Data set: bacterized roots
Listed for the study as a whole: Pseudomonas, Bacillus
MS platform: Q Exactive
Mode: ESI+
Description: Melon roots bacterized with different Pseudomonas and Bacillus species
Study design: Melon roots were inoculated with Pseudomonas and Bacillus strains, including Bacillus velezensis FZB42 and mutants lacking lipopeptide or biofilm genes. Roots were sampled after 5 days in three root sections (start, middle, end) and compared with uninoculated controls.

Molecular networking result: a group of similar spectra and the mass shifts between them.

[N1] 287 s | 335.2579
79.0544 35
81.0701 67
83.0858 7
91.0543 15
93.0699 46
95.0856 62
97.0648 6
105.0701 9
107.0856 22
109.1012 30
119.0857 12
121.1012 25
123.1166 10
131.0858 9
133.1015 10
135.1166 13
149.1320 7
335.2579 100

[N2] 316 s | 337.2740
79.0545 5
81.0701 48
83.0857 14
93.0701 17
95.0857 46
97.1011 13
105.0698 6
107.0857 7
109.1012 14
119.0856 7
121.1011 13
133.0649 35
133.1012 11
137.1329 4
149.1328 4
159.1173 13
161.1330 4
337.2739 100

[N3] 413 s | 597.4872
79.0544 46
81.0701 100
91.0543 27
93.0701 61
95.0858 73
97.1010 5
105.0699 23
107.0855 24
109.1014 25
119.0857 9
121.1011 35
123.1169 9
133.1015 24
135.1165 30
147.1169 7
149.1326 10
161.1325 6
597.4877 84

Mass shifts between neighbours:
N3 vs N1: delta m/z 262.2293, +C18H30O
N3 vs N2: delta m/z 260.2132, +C18H28O

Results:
N3: Best ion formula, uncertain: C39H65O4+.
N1: Composition C21H35O3+; not identified further.
N2: Composition C21H37O3+; not identified further.
